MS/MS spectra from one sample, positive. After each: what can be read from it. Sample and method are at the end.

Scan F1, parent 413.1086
strong (>30%): 163.0387
medium (5-30%): 135.0437 [C8H7O2+] 145.0272 [C9H5O2+] 164.0422 173.0600 [C11H9O2+] 219.0645 [C12H11O4+ loss of C6H10O7]
weak (<5%): 201.0538
Ion C18H21O11+, likely [M+H]+ of C18H20O11; structure open. Retention 3.2 min.

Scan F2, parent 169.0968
strong (>30%): 95.0606 [C5H7N2+ loss of C3H6O2] 107.0603 [C6H7N2+ loss of C2H6O2] 108.0673 [C6H8N2+•] 118.0526 [C7H6N2+•] 119.0603 [C7H7N2+ loss of CH6O2]
medium (5-30%): 121.0746 122.0814 131.0600 133.0750 [C8H9N2+ loss of 2 H2O] 151.0886
Ion C8H13N2O2+, likely [M+H]+ of C8H12N2O2; structure open. Likely class: Diazines. Retention 0.5 min.
Candidates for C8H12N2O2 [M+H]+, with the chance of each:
- 2-[3-(2-hydroxyethyl)pyrazin-2-yl]ethanol, OCCc1nccnc1CCO: 32%
- something else: 68%

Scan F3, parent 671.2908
strong (>30%): 329.1745 [C20H25O4+]
medium (5-30%): 147.0426 293.1536 [C20H21O2+] 294.1576 311.1635 [C20H23O3+] 312.1671 330.1782 347.1849 [C20H27O5+] 348.1875
weak (<5%): 213.0904 [C14H13O2+]
Ion C32H47O15+, likely [M+H]+ of C32H46O15; structure open. Retention 3.7 min.

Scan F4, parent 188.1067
strong (>30%): 144.0802 [C10H10N+ loss of C2H4O] 188.1068 [precursor]
medium (5-30%): 94.0635 95.0487 [C6H7O+ loss of C6H7N] 107.0745 115.0544 [C9H7+ loss of C3H7NO] 145.0844 158.0963 [C11H12N+ loss of CH2O] 160.0757 [C10H10NO+ loss of C2H4] 172.0773
Ion formula C12H14NO+; adduct and structure open. Likely class: Pyridines and derivatives. Retention 1.7 min.

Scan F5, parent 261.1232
strong (>30%): 107.0494 [C7H7O+ hydroxybenzyl] 136.0753 [C8H10NO+ tyrosine immonium] 154.0741 [C7H10N2O2+•]
medium (5-30%): 70.0663 108.0475 113.0706 [C5H9N2O+ loss of C9H8O2] 119.0496 [C8H7O+ loss of C6H10N2O2] 147.0435 [C9H7O2+ loss of C5H10N2O] 155.0814 [C7H11N2O2+ from *C1N=C(O)C2CCCN2C1=O] 261.1264
[M+H]+ of cyclo(tyrosyl-prolyl) (C14H16N2O3); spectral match. O=C1C(Cc2ccc(O)cc2)N=C(O)C2CCCN12. Class: Organic acids and derivatives > Carboxylic acids and derivatives. Retention 1.4 min.

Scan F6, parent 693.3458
strong (>30%): 110.0713 [C5H8N3+] 155.0920 [C6H11N4O+] 159.0921 [C10H11N2+] 163.0385 693.3453 [precursor]
medium (5-30%): 240.0956 325.1842 341.1739 353.1806 676.3196 [C33H42N9O7+ loss of NH3]
Ion C33H45N10O7+, likely [M+H]+ of C33H44N10O7; structure open. Likely class: Polypeptides. Retention 3.7 min.

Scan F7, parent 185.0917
strong (>30%): 107.0603 [C6H7N2+ loss of C2H6O3] 111.0548 [C5H7N2O+ loss of C3H6O2] 119.0599 [C7H7N2+ loss of CH6O3] 121.0764 [C7H9N2+ loss of CH2O2 + H2O] 131.0598 [C8H7N2+ loss of 3 H2O] 149.0705 [C8H9N2O+ loss of 2 H2O]
medium (5-30%): 93.0435 94.0527 [C5H6N2+•] 95.0612 [C5H7N2+ loss of C3H6O3] 123.0542 [C6H7N2O+ loss of C2H6O2]
Ion C8H13N2O3+, likely [M+H]+ of C8H12N2O3; structure open. Likely class: Diazines. Retention 0.4 min.
Candidates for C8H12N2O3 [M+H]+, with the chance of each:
- 4-pyrazin-2-ylbutane-1,2,3-triol, OCC(O)C(O)Cc1cnccn1: 49%
- 3-[3-(hydroxymethyl)pyrazin-2-yl]propane-1,2-diol, OCc1nccnc1CC(O)CO: 4%
- something else: 47%

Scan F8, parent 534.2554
strong (>30%): 136.0757 [C8H10NO+]
medium (5-30%): 129.0651 [C5H9N2O2+] 137.0786 163.0390 177.1628 [C13H21+] 183.0643 [C9H11O4+] 195.0785 212.1027 [C9H14N3O3+] 240.0975 [C10H14N3O4+] 295.1644 [C15H23N2O4+]
Ion C25H36N5O8+, likely [M+H]+ of C25H35N5O8; structure open. Likely class: Polypeptides. Retention 3.6 min.
Candidates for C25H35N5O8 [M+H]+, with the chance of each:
- CC(C)CC(NC(=O)C(Cc1ccc(O)cc1)NC(=O)C(CCC(N)=O)NC(=O)C1CCC(=O)N1)C(=O)O (in silico): 8%
- CCC(C)C(NC(=O)C(Cc1ccc(O)cc1)NC(=O)C(CCC(N)=O)NC(=O)C1CCC(=O)N1)C(=O)O (in silico): 4%
- something else: 88%

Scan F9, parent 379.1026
strong (>30%): 163.0385
medium (5-30%): 117.0343 135.0439 [C8H7O2+] 145.0291 [C9H5O2+] 164.0423 189.0542 [C11H9O3+ loss of C7H10O6] 199.0593 [C9H11O5+ loss of C9H8O4]
weak (<5%): 95.0486 139.0374
Ion formula C18H19O9+; adduct and structure open. Retention 3.2 min.
Candidates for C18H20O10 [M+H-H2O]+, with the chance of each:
- CC(=O)OC1CC(O)(C(=O)O)CC(OC(=O)C=Cc2ccc(O)c(O)c2)C1O: 23%
- CC(=O)OC1C(O)CC(O)(C(=O)O)CC1OC(=O)C=Cc1ccc(O)c(O)c1: 20%
- something else: 57%

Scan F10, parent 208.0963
strong (>30%): 119.0489 [C8H7O+ loss of C3H7NO2] 147.0443 [C9H7O2+ loss of C2H7NO]
medium (5-30%): 91.0541 [C7H7+ loss of C4H7NO3] 148.0444 206.1159
weak (<5%): 118.0677 120.0553
Ion formula C11H14NO3+; adduct and structure open. Likely class: Cinnamic acids and derivatives. Retention 1.9 min.

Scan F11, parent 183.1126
strong (>30%): 108.0682 [C6H8N2+•] 109.0758 [C6H9N2+ loss of C3H6O2] 121.0755 [C7H9N2+ loss of C2H6O2] 132.0680 [C8H8N2+•] 147.0913 [C9H11N2+ loss of 2 H2O]
medium (5-30%): 122.0839 [C7H10N2+•] 131.0592 [C8H7N2+ loss of CH8O2] 133.0741 145.0763 165.1028 [C9H13N2O+ loss of H2O]
Ion C9H15N2O2+, likely [M+H]+ of C9H14N2O2; structure open. Likely class: Diazines. Retention 0.9 min.

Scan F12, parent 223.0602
strong (>30%): 121.0285 [C7H5O2+ loss of C4H6O3] 135.0436 [C8H7O2+ loss of C3H4O3] 205.0493 [C11H9O4+ loss of H2O]
medium (5-30%): 121.0653 [C8H9O+ loss of C3H2O4] 134.0352 [C8H6O2+•] 149.0602 [C9H9O2+ loss of C2H2O3] 161.0715 177.0529 206.0524 223.0584 [precursor]
Ion C11H11O5+, likely [M+H]+ of C11H10O5; structure open. Retention 3.5 min.

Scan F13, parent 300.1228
strong (>30%): 300.1231 [precursor]
medium (5-30%): 228.1025 [C14H14NO2+ loss of C3H4O2] 284.0916 [C16H14NO4+ loss of CH4] 285.0981 [C16H15NO4+•]
weak (<5%): 201.1136 [C13H15NO+•] 244.1316 [C15H18NO2+ loss of C2O2] 259.0822 [C14H13NO4+•] 270.0767 [C15H12NO4+ loss of C2H6] 272.1257 298.1040
Ion C17H18NO4+, likely [M+H]+ of C17H17NO4; structure open. Retention 3.0 min.
Candidates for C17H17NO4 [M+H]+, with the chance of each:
- Cc1c(-c2cc3cc(N(C)C)ccc3o2)oc(=O)c(C)c1O: 29%
- Cereolactam, Cc1cc(O)c2c3c(c(O)c4c(c13)OC(C)C4(C)C)NC2=O: 7%
- CCNc1ccc2oc(-c3oc(=O)c(C)c(O)c3C)cc2c1: 3%
- something else: 61%

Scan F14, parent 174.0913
strong (>30%): 144.0806 [C10H10N+ loss of CH2O] 174.0911 [precursor]
medium (5-30%): 107.0730 [C7H9N+•] 125.0465 130.0658 [C9H8N+ loss of C2H4O] 131.0722 [C9H9N+•] 132.0788 145.0843 146.0948
weak (<5%): 94.0652 [C6H8N+ loss of C5H4O]
Ion formula C11H12NO+; adduct and structure open. Retention 0.6 min.
Candidates, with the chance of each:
- C[n+]1cccc(Cc2ccco2)c1 as [M]+ (in silico): 6%
- 5-(furan-2-ylmethyl)-2-methylpyridine, Cc1ccc(Cc2ccco2)cn1 as [M+H]+: 4%
- something else: 90%

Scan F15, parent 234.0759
strong (>30%): 108.0445 [C6H6NO+ loss of C6H6O3] 160.0755 [C10H10NO+ loss of C2H2O3] 188.0701 [C11H10NO2+ loss of CH2O2] 206.0807 [C11H12NO3+ loss of CO]
medium (5-30%): 109.0527 [C6H7NO+•] 136.0394 [C7H6NO2+ loss of C5H6O2] 146.0609 148.0735 216.0653 [C12H10NO3+ loss of H2O] 232.0953
Ion formula C12H12NO4+; adduct and structure open. Retention 0.4 min.

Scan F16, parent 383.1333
strong (>30%): 163.0390
medium (5-30%): 135.0440 [C8H7O2+] 145.0283 [C9H5O2+] 164.0418 177.0535 [C10H9O3+]
weak (<5%): 117.0337 [C8H5O+]
Ion C18H23O9+, likely [M+H]+ of C18H22O9; structure open. Retention 3.6 min.
Candidates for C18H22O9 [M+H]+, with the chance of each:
- Ethyl chlorogenate, CCOC(=O)C1(O)CC(O)C(O)C(OC(=O)C=Cc2ccc(O)c(O)c2)C1: 44%
- Ethyl 4-O-caffeoylquinate, CCOC(=O)C1(O)CC(O)C(OC(=O)C=Cc2ccc(O)c(O)c2)C(O)C1: 6%
- COC(=O)C1(O)CC(O)C(OC(=O)C=Cc2ccc(O)c(OC)c2)C(O)C1: 3%
- something else: 47%

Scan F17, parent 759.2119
strong (>30%): 391.1033 [C19H19O9+]
medium (5-30%): 163.0382 177.0543 [C10H9O3+] 225.0905 [C15H13O2+] 390.1166 [C16H22O11+•] 392.1064 756.2494 756.2920 757.2384 757.3133
Ion formula C34H40NaO18+; adduct and structure open. Retention 3.4 min.

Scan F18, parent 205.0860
strong (>30%): 115.0541 [C9H7+ loss of C3H6O3] 117.0700 [C9H9+ loss of C3H4O3] 145.0638 [C10H9O+ loss of C2H4O2] 162.0672 [C10H10O2+•] 163.0747 [C10H11O2+ loss of C2H2O] 205.0863 [precursor]
medium (5-30%): 116.0609 [C9H8+•] 141.0698 [C11H9+ loss of CH2O2 + H2O] 144.0573 [C10H8O+•] 190.0636
Ion formula C12H13O3+; adduct and structure open. Retention 3.9 min.

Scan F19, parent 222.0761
strong (>30%): 133.0522 [C8H7NO+•] 148.0751 [C9H10NO+ loss of C2H2O3] 176.0700 [C10H10NO2+ loss of CH2O2]
medium (5-30%): 120.0442 [C7H6NO+ loss of C4H6O3] 122.0601 [C7H8NO+ loss of C4H4O3] 134.0590 [C8H8NO+ loss of C3H4O3] 146.0582 148.0392 [C8H6NO2+ loss of C3H6O2] 149.0774 158.0598 [C10H8NO+ loss of CH2O2 + H2O]
Ion C11H12NO4+, likely [M+H]+ of C11H11NO4; structure open. Retention 2.0 min.
Candidates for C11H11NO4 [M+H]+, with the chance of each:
- 1-(4-hydroxyphenyl)-5-oxopyrrolidine-2-carboxylic acid, O=C(O)C1CCC(=O)N1c1ccc(O)cc1: 31%
- O=C(O)C1CCc2ccc(O)cc2NC1=O: 7%
- O=C1CCC(C(=O)O)c2cc(O)ccc2N1: 4%
- O=C1CCC(C(=O)O)Nc2ccc(O)cc21 (in silico): 3%
- something else: 55%

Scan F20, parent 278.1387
strong (>30%): 137.0598 [C8H9O2+ loss of C7H11NO2] 260.1283 [C15H18NO3+ loss of H2O] 276.1231 278.1382 [precursor]
medium (5-30%): 123.0434 [C7H7O2+ loss of C8H13NO2] 165.0543 [C9H9O3+ loss of C6H11NO] 183.0823 201.0899 [C13H13O2+ loss of C2H7NO2] 216.0659 [C12H10NO3+ loss of C3H10O] 232.1321 [C14H18NO2+ loss of CH2O2]
Ion C15H20NO4+, likely [M+H]+ of C15H19NO4; structure open. Retention 0.5 min.

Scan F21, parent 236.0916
strong (>30%): 120.0444 [C7H6NO+ loss of C5H8O3] 148.0394 [C8H6NO2+ loss of C4H8O2] 162.0920 [C10H12NO+ loss of C2H2O3] 190.0857 [C11H12NO2+ loss of CH2O2]
medium (5-30%): 122.0583 133.0513 [C8H7NO+•] 146.0598 [C9H8NO+ loss of C3H6O3] 147.0672 [C9H9NO+•] 148.0755 [C9H10NO+ loss of C3H4O3] 149.0469 [C8H7NO2+•]
Ion C12H14NO4+, likely [M+H]+ of C12H13NO4; structure open. Retention 3.3 min.

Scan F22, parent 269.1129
strong (>30%): 114.0547 [C5H8NO2+ loss of C7H9NO3] 142.0860 [C7H12NO2+ loss of C5H5NO3] 197.0906 [C9H13N2O3+ loss of C3H4O2] 211.1071 [C10H15N2O3+ loss of C2H2O2]
medium (5-30%): 139.0862 [C7H11N2O+ loss of C5H6O4] 140.0702 [C7H10NO2+ loss of C5H7NO3] 183.1129 [C9H15N2O2+ loss of C3H2O3] 212.1092 223.1068 [C11H15N2O3+ loss of CH2O2] 269.1151 [precursor]
Ion formula probably C12H17N2O5+. Retention 0.5 min.

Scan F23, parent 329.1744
strong (>30%): 329.1746 [precursor]
medium (5-30%): 123.0444 [C7H7O2+] 137.0593 [C8H9O2+ loss of C12H16O2] 147.0435 [C9H7O2+ loss of C11H18O2] 161.0579 213.0906 [C14H13O2+ loss of C6H12O2] 249.1268 [C18H17O+ loss of C2H8O3] 267.1382 [C18H19O2+ loss of C2H6O2] 275.1440 [C20H19O+ loss of 3 H2O] 293.1518 [C20H21O2+ loss of 2 H2O]
Ion formula C20H25O4+; adduct and structure open. Retention 4.4 min.

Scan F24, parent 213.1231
strong (>30%): 122.0835 [C7H10N2+•] 123.0919 [C7H11N2+ loss of C3H6O3] 134.0831 [C8H10N2+•] 135.0915 [C8H11N2+ loss of C2H6O3] 147.0916 [C9H11N2+ loss of CH6O3] 149.1071 [C9H13N2+ loss of CH2O2 + H2O] 177.1011 [C10H13N2O+ loss of 2 H2O]
medium (5-30%): 121.0761 [C7H9N2+ loss of C3H8O3] 133.0753 [C8H9N2+ loss of C2H8O3] 151.0859 [C8H11N2O+ loss of C2H6O2]
Ion C10H17N2O3+, likely [M+H]+ of C10H16N2O3; structure open. Likely class: Diazines. Retention 1.0 min.
Candidates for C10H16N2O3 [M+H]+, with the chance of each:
- 4-(5,6-dimethylpyrazin-2-yl)butane-1,2,3-triol, Cc1ncc(CC(O)C(O)CO)nc1C: 13%
- Cc1cnc(C)c(CC(O)C(O)CO)n1 (in silico): 6%
- Cc1cnc(CC(O)C(O)CO)c(C)n1 (in silico): 3%
- something else: 78%

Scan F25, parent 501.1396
strong (>30%): 147.0431 [C9H7O2+] 163.0389
medium (5-30%): 119.0492 [C8H7O+] 135.0430 [C8H7O2+] 148.0481 151.0795 161.0596 [C10H9O2+] 189.0532 [C11H9O3+] 499.1750 499.2157
Ion C25H25O11+, likely [M+H]+ of C25H24O11; structure open. Likely class: Organooxygen compounds. Retention 4.3 min.
Candidates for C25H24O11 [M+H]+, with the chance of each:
- O=C(C=Cc1ccc(O)c(O)c1)OC1CC(O)(C(=O)O)CC(O)C1OC(=O)C=Cc1ccc(O)cc1: 6%
- O=C(C=Cc1cccc(O)c1)OC1CC(O)(C(=O)O)CC(O)C1OC(=O)C=Cc1ccc(O)c(O)c1: 6%
- something else: 88%

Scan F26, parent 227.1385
strong (>30%): 136.0993 [C8H12N2+•] 137.1075 [C8H13N2+ loss of C3H6O3] 149.1066 [C9H13N2+ loss of C2H6O3] 163.1233 [C10H15N2+ loss of CH2O2 + H2O] 191.1195
medium (5-30%): 121.0754 [C7H9N2+ loss of C4H10O3] 135.0905 [C8H11N2+ loss of C3H8O3] 148.0986 [C9H12N2+•] 161.1071 [C10H13N2+ loss of CH6O3] 227.1386 [precursor]
Ion C11H19N2O3+, likely [M+H]+ of C11H18N2O3; structure open. Likely class: Diazines. Retention 1.8 min.

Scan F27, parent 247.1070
strong (>30%): 120.0807 130.0641 [C9H8N+ loss of C4H7NO3] 132.0806 [C9H10N+ loss of C4H5NO3] 146.0605 [C9H8NO+ loss of C4H7NO2] 154.0727 159.0917 [C10H11N2+ loss of C3H4O3] 188.0703 [C11H10NO2+ loss of C2H5NO]
medium (5-30%): 142.0639 [C10H8N+ loss of C3H7NO3] 144.0810 [C10H10N+ loss of C3H5NO3] 170.0577
[M+H]+ of C13H14N2O3. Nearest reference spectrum N-Acetyltryptophan, CC(O)=NC(Cc1c[nH]c2ccccc12)C(=O)O; the fit is partial, so an isomer is as likely. (Organic acids and derivatives > Carboxylic acids and derivatives). Retention 3.7 min.

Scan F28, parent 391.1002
strong (>30%): 145.0271 177.0543 [C10H9O3+] 215.0527 [C7H12NaO6+ loss of C10H8O3] 391.0990 [precursor]
medium (5-30%): 117.0332 [C8H5O+] 149.0592 [C9H9O2+] 163.0384 197.0412 [C7H10NaO5+ loss of C10H10O4] 199.0375 [C12H7O3+ loss of C5H13NaO6] 373.0877 [C17H18NaO8+ loss of H2O]
Ion formula C17H20NaO9+; adduct and structure open. Likely class: Organooxygen compounds. Retention 3.4 min.

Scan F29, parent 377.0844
strong (>30%): 163.0379
medium (5-30%): 117.0335 [C8H5O+] 135.0433 [C8H7O2+] 145.0282 [C9H5O2+] 164.0430 185.0200 [C9H6NaO3+ loss of C7H12O6] 215.0510 [C7H12NaO6+ loss of C9H6O3] 273.0263 359.0732 377.0837 [precursor]
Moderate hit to Chlorogenic Acid, O=C(C=Cc1ccc(O)c(O)c1)OC1CC(O)(C(=O)O)CC(O)C1O; C16H18O9 as [M+Na]+. The formula is firmer than the structure. The spectrum does not separate it from Cryptochlorogenic acid (O=C(C=Cc1ccc(O)c(O)c1)OC1C(O)CC(O)(C(=O)O)CC1O). Belongs to Organic oxygen compounds / Organooxygen compounds. Retention 0.9 min.

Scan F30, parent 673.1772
strong (>30%): 163.0387
medium (5-30%): 164.0416 181.0496 [C9H9O4+] 337.0914 [C16H17O8+]
Ion formula C32H33O16+; adduct and structure open. Retention 3.4 min.

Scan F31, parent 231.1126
strong (>30%): 215.0813 [C12H11N2O2+ loss of CH4] 216.0879 [C12H12N2O2+•] 231.1120 [precursor]
medium (5-30%): 121.0762 [C7H9N2+ loss of C6H6O2] 199.0865 [C12H11N2O+ loss of CH4O]
weak (<5%): 108.0685 217.0944
Ion C13H15N2O2+, likely [M+H]+ of C13H14N2O2; structure open. Retention 4.0 min.
Candidates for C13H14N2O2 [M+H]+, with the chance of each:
- 2-methoxy-4-[(E)-2-(5-methyl-1H-pyrazol-3-yl)ethenyl]phenol, COc1cc(C=Cc2cc(C)[nH]n2)ccc1O: 8%
- 3-methoxy-4-[(E)-2-(5-methyl-1H-pyrazol-3-yl)ethenyl]phenol, COc1cc(O)ccc1C=Cc1cc(C)[nH]n1: 5%
- 2-methoxy-5-[2-(5-methyl-1H-pyrazol-3-yl)ethenyl]phenol, COc1ccc(C=Cc2cc(C)[nH]n2)cc1O: 4%
- something else: 83%

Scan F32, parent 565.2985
strong (>30%): 163.0383 213.1234 [C10H17N2O3+]
medium (5-30%): 116.0708 [C5H10NO2+] 197.1270 214.1257 353.1801 [C16H25N4O5+] 562.2352 562.2921 563.1977 563.2390
Ion C26H41N6O8+, likely [M+H]+ of C26H40N6O8; structure open. Likely class: Polypeptides. Retention 3.6 min.
Candidates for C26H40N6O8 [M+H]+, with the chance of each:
- CCC(C)C(NC(=O)C1CCC(=O)N1)C(=O)NC(CCC(N)=O)C(=O)N1CCCC1C(=O)N1CCCC1C(=O)O (in silico): 6%
- CC(C)CC(NC(=O)C1CCC(=O)N1)C(=O)NC(CCC(N)=O)C(=O)N1CCCC1C(=O)N1CCCC1C(=O)O (in silico): 4%
- something else: 90%

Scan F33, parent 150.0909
strong (>30%): 150.0912 [precursor]
medium (5-30%): 80.0494 [C5H6N+ loss of C4H6O] 93.0564 [C6H7N+•] 108.0446 [C6H6NO+ loss of C3H6] 109.0519 [C6H7NO+•] 110.0583 120.0436 [C7H6NO+ loss of C2H6] 122.0609 126.0545 134.0574
Ion formula C9H12NO+; adduct and structure open. Retention 0.4 min.

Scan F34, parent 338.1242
strong (>30%): 191.0695 [C11H11O3+ loss of C5H9NO4]
medium (5-30%): 145.0249 148.0510 163.0369 163.0748 [C10H11O2+ loss of C6H9NO5] 192.0732 336.1276
weak (<5%): 138.0578 149.0600 [C9H9O2+ loss of C7H11NO5] 256.0984
Ion formula C16H20NO7+; adduct and structure open. Retention 3.8 min.

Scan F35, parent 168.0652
strong (>30%): 109.0519 [C6H7NO+•] 122.0597 [C7H8NO+ loss of CH2O2] 123.0673 [C7H9NO+•] 138.0546 [C7H8NO2+ loss of CH2O] 168.0656 [precursor]
medium (5-30%): 108.0430 110.0582 127.0259 [C5H5NO3+•] 140.0696 [C7H10NO2+ loss of CO] 166.0861
Ion C8H10NO3+, likely [M+H]+ of C8H9NO3; structure open. Retention 0.4 min.

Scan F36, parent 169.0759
strong (>30%): 169.0754 [precursor]
medium (5-30%): 115.0543 [C9H7+ loss of C2H2N2] 142.0653 [C10H8N+ loss of HCN] 149.1083
weak (<5%): 116.0568 121.0768 123.0920 133.0760 134.0830 141.0565 [C10H7N+•]
Ion C11H9N2+, likely [M+H]+ of C11H8N2; structure open. Likely class: Indoles and derivatives. Retention 3.0 min.
Candidates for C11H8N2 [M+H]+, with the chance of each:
- Norharman, c1ccc2c(c1)[nH]c1cnccc12: 7%
- Carboline, c1ccc2c(c1)[nH]c1ncccc12: 5%
- something else: 88%

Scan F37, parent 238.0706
strong (>30%): 163.0387 164.0691 192.0656 [C10H10NO3+ loss of CH2O2] 192.0869
medium (5-30%): 135.0430 [C8H7O2+ loss of C3H5NO3] 136.0384 [C7H6NO2+ loss of C4H6O3] 143.0015 146.0618 147.0431 [C9H7O2+ loss of C2H5NO3] 175.0616 [C10H9NO2+•]
Ion C11H12NO5+, likely [M+H]+ of C11H11NO5; structure open. Retention 0.7 min.

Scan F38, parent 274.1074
strong (>30%): 259.0824 [C14H13NO4+•] 274.1069 [precursor]
medium (5-30%): 188.0716 216.0652 [C12H10NO3+ loss of C3H6O] 241.0742 244.0595 [C13H10NO4+ loss of C2H6] 258.0729 260.0872 272.1093
weak (<5%): 213.0796
Ion C15H16NO4+, likely [M+H]+ of C15H15NO4; structure open. Retention 0.7 min.

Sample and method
Organism: Coffea arabica
Mass spectrometer: maXis
Preparation in this study: Solid coffee extracted in ethanol-water 19:1, brewed coffee in ethanol-water 9:1 (FoodOmics protocol); sulfadimethoxine internal standard; C18 reverse-phase UHPLC, Bruker maXis Impact HD, ESI positive, MS/MS.
Extract: ethanol-water (9:1)
Method: C18 reverse phase UHPLC, maXis Impact HD, ESI positive
Coffee form: ground
Material: brewed liquid coffee
Latitude and longitude as deposited: 32.87 N, 117.23 W
Title: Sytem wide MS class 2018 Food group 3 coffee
